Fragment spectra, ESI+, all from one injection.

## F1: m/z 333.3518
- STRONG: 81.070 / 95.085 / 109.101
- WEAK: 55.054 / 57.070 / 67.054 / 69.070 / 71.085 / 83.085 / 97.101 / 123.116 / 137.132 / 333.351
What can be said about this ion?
Ion formula C24H45+; adduct and structure open. tR 20.4 min.
Peaks:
333.351 C24H45+ (precursor)
137.132 C10H17+
123.116 C9H15+
109.101 C8H13+
97.101 C7H13+
95.085 C7H11+
83.085 C6H11+
81.070 C6H9+
71.085 C5H11+
69.070 C5H9+
67.054 C5H7+
57.070 C4H9+
55.054 C4H7+

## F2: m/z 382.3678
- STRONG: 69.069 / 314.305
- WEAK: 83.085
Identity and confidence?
Ion formula C24H48NO2+; adduct and structure open. tR 20.7 min.
Peaks:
314.305 C19H40NO2+ (C5H8 lost)
83.085 C6H11+
69.069 C5H9+

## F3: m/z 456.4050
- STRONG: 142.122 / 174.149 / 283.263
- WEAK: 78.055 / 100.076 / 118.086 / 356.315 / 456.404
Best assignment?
Tentative composition C27H54NO4+. tR 20.4 min.
Peaks:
456.404 C27H54NO4+ (precursor)
356.315 C21H42NO3+
283.263 C18H35O2+
174.149 C9H20NO2+
142.122 C8H16NO+
118.086 C5H12NO2+
100.076 C5H10NO+
78.055 C2H8NO2+

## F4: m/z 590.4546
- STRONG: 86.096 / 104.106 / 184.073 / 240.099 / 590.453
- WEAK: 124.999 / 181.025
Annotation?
Ion formula C32H65NO6P+; adduct and structure open. Class: Glycerophospholipids. tR 20.8 min.
Peaks:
590.453 C32H65NO6P+ (precursor)
240.099 C8H19NO5P+
184.073 C5H15NO4P+
181.025 C5H10O5P+
124.999 C2H6O4P+
104.106 C5H14NO+
86.096 C5H12N+

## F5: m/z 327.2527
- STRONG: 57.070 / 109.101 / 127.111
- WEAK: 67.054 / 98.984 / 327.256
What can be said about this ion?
Ion formula C19H35O4+; adduct and structure open. tR 20.7 min.
Peaks:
327.256 C19H35O4+ (precursor)
127.111 C8H15O+
109.101 C8H13+
67.054 C5H7+
57.070 C4H9+

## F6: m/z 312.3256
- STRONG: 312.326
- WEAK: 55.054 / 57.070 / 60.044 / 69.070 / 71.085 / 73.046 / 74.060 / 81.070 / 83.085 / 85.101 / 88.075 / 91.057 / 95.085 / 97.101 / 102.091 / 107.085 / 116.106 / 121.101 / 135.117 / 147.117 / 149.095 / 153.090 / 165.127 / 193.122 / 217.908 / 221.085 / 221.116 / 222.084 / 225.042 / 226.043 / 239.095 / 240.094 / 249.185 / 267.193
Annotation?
Likely formula C20H41NO ([M+H]+, ion C20H42NO+). tR 20.6 min.
Peaks:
312.326 C20H42NO+ (precursor)
135.117 C10H15+
121.101 C9H13+
116.106 C6H14NO+
107.085 C8H11+
102.091 C5H12NO+
97.101 C7H13+
95.085 C7H11+
88.075 C4H10NO+
85.101 C6H13+
83.085 C6H11+
81.070 C6H9+
74.060 C3H8NO+
71.085 C5H11+
69.070 C5H9+
60.044 C2H6NO+
57.070 C4H9+
55.054 C4H7+

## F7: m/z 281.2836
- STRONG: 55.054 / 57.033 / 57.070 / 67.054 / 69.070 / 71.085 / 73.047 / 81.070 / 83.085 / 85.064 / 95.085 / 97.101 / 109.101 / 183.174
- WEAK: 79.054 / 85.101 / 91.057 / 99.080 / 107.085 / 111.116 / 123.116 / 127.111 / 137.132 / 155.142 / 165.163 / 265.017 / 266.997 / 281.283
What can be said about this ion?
Ion formula C19H37O+; adduct and structure open. tR 20.6 min.
Peaks:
183.174 C12H23O+ (C7H14 lost)
165.163 C12H21+
155.142 C10H19O+
137.132 C10H17+
127.111 C8H15O+
123.116 C9H15+
111.116 C8H15+
109.101 C8H13+
107.085 C8H11+
99.080 C6H11O+
97.101 C7H13+
95.085 C7H11+
85.101 C6H13+
85.064 C5H9O+
83.085 C6H11+
81.070 C6H9+
79.054 C6H7+
71.085 C5H11+
69.070 C5H9+
67.054 C5H7+
57.070 C4H9+
57.033 C3H5O+
55.054 C4H7+

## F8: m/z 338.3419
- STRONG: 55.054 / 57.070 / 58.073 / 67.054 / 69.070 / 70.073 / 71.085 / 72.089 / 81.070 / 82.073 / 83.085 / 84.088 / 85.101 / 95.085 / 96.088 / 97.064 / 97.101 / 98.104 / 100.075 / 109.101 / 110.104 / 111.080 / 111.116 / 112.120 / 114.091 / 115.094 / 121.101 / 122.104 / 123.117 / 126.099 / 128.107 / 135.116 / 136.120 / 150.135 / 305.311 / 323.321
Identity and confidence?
Ion formula C22H44NO+; adduct and structure open. Possibly formed in the source. tR 20.4 min.
Peaks:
135.116 C10H15+
128.107 C7H14NO+
123.117 C9H15+
121.101 C9H13+
114.091 C6H12NO+
111.116 C8H15+
111.080 C7H11O+
109.101 C8H13+
100.075 C5H10NO+
97.101 C7H13+
97.064 C6H9O+
95.085 C7H11+
85.101 C6H13+
83.085 C6H11+
81.070 C6H9+
71.085 C5H11+
69.070 C5H9+
67.054 C5H7+
57.070 C4H9+
55.054 C4H7+

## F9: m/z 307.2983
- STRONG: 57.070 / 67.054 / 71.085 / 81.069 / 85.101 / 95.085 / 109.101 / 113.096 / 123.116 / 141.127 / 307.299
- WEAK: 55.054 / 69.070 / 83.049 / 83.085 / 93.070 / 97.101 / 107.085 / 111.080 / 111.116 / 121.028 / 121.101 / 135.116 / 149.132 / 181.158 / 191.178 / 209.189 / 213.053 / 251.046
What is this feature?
Ion formula C21H39O+; adduct and structure open. tR 20.6 min.
Peaks:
307.299 C21H39O+ (precursor)
209.189 C14H25O+ (C7H14 lost)
191.178 C14H23+
181.158 C12H21O+
149.132 C11H17+
141.127 C9H17O+
135.116 C10H15+
123.116 C9H15+
121.101 C9H13+
113.096 C7H13O+
111.116 C8H15+
111.080 C7H11O+
109.101 C8H13+
107.085 C8H11+
97.101 C7H13+
95.085 C7H11+
93.070 C7H9+
85.101 C6H13+
83.085 C6H11+
83.049 C5H7O+
81.069 C6H9+
71.085 C5H11+
69.070 C5H9+
67.054 C5H7+
57.070 C4H9+
55.054 C4H7+

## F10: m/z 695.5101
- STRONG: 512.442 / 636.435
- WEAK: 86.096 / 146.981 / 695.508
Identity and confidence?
Likely formula C37H73N2O6P ([M+Na]+, ion C37H73N2NaO6P+). Class: Sphingolipids. tR 20.7 min.
Peaks:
695.508 C37H73N2NaO6P+ (precursor)
636.435 C34H64NNaO6P+ (C3H9N lost)
512.442 C32H59NNaO2+
86.096 C5H12N+

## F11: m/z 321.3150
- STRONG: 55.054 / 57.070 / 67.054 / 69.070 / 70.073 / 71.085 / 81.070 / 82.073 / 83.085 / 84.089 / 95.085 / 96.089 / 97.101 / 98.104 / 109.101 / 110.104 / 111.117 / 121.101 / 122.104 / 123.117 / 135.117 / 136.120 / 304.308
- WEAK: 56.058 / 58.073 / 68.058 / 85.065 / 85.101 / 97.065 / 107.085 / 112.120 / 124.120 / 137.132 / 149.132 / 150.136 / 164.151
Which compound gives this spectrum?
Ion formula C22H41O+; adduct and structure open. Class: Fatty Acyls. Possibly formed in the source. tR 20.4 min.
Peaks:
149.132 C11H17+
137.132 C10H17+
135.117 C10H15+
123.117 C9H15+
121.101 C9H13+
111.117 C8H15+
109.101 C8H13+
107.085 C8H11+
97.101 C7H13+
97.065 C6H9O+
95.085 C7H11+
85.101 C6H13+
85.065 C5H9O+
83.085 C6H11+
81.070 C6H9+
71.085 C5H11+
69.070 C5H9+
67.054 C5H7+
57.070 C4H9+
55.054 C4H7+

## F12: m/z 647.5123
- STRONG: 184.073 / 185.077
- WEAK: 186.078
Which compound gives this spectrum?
sphingomyelin; SM 30:1;O2; C35H71N2O6P; [M+H]+. Sum composition; the individual chains are not resolved. tR 20.5 min.
Peaks:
184.073 C5H15NO4P+

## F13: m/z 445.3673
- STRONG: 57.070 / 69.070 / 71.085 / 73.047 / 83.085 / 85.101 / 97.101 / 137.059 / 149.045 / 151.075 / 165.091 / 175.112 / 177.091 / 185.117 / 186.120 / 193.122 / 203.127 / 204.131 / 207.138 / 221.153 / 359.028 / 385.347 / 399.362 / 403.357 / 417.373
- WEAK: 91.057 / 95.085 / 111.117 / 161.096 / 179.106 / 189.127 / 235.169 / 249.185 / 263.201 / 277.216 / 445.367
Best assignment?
Ion formula C29H49O3+; adduct and structure open. tR 20.5 min.
Peaks:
445.367 C29H49O3+ (precursor)
403.357 C27H47O2+ (C2H2O lost)
399.362 C28H47O+ (CH2O2 lost)
277.216 C18H29O2+
249.185 C16H25O2+
235.169 C15H23O2+
221.153 C14H21O2+
207.138 C13H19O2+
193.122 C12H17O2+
189.127 C13H17O+
185.117 C10H17O3+
179.106 C11H15O2+
177.091 C11H13O2+
175.112 C12H15O+
165.091 C10H13O2+
161.096 C11H13O+
151.075 C9H11O2+
137.059 C8H9O2+
111.117 C8H15+
97.101 C7H13+
95.085 C7H11+
85.101 C6H13+
83.085 C6H11+
71.085 C5H11+
69.070 C5H9+
57.070 C4H9+
Candidates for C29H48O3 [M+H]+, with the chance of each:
CC(=O)Oc1cc(C)c2c(c1)CCC(C)(CCCC(C)CCCC(C)CCCC(C)C)O2 (12%)
Cc1c(C)c2c(c(C=O)c1O)CCC(C)(CCCC(C)CCCC(C)CCCC(C)C)O2 (8%)
not listed (80%)

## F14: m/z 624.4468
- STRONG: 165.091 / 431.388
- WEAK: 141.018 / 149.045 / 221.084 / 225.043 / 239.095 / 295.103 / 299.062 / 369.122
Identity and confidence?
Likely formula C35H58O8 ([M+NH4]+, ion C35H62NO8+). Class: Prenol lipids. tR 20.6 min.
Peaks:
431.388 C29H51O2+
165.091 C10H13O2+
149.045 C5H9O5+
141.018 C6H5O4+
Candidates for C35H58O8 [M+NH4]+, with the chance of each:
Cc1c(C)c2c(c(C)c1OC1OC(C(=O)O)C(O)C(O)C1O)CCC(C)(CCCC(C)CCCC(C)CCCC(C)C)O2 (in silico) (21%)
not listed (79%)

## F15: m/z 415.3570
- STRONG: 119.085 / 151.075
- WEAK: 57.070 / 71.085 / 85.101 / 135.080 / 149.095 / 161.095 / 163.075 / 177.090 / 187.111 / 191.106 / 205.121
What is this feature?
Ion formula C28H47O2+; adduct and structure open. tR 20.6 min.
Peaks:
205.121 C13H17O2+
191.106 C12H15O2+
187.111 C13H15O+
177.090 C11H13O2+
163.075 C10H11O2+
161.095 C11H13O+
151.075 C9H11O2+
149.095 C10H13O+
135.080 C9H11O+
119.085 C9H11+
85.101 C6H13+
71.085 C5H11+
57.070 C4H9+

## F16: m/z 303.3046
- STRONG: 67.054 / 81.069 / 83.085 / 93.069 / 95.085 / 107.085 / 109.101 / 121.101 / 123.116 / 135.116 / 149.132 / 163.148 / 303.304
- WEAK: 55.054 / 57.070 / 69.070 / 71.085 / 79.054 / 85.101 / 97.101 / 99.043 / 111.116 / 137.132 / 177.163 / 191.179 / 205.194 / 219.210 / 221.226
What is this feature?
Ion formula C22H39+; adduct and structure open. tR 20.4 min.
Peaks:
303.304 C22H39+ (precursor)
221.226 C16H29+ (C6H10 lost)
219.210 C16H27+ (C6H12 lost)
205.194 C15H25+ (C7H14 lost)
191.179 C14H23+
177.163 C13H21+
163.148 C12H19+
149.132 C11H17+
137.132 C10H17+
135.116 C10H15+
123.116 C9H15+
121.101 C9H13+
111.116 C8H15+
109.101 C8H13+
107.085 C8H11+
97.101 C7H13+
95.085 C7H11+
93.069 C7H9+
85.101 C6H13+
83.085 C6H11+
81.069 C6H9+
79.054 C6H7+
71.085 C5H11+
69.070 C5H9+
67.054 C5H7+
57.070 C4H9+
55.054 C4H7+

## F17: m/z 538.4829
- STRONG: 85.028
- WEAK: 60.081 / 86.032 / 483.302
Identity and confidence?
Ion formula C33H64NO4+; adduct and structure open. Class: Fatty Acyls. tR 20.4 min.
Peaks:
85.028 C4H5O2+
60.081 C3H10N+

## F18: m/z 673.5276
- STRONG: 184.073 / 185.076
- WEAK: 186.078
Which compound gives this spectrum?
Lipid: SM 32:2;O2 (C37H73N2O6P, [M+H]+). tR 20.7 min.
Peaks:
184.073 C5H15NO4P+

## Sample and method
Sample origin: Homo sapiens
Acquired on: Orbitrap Eclipse
Preparation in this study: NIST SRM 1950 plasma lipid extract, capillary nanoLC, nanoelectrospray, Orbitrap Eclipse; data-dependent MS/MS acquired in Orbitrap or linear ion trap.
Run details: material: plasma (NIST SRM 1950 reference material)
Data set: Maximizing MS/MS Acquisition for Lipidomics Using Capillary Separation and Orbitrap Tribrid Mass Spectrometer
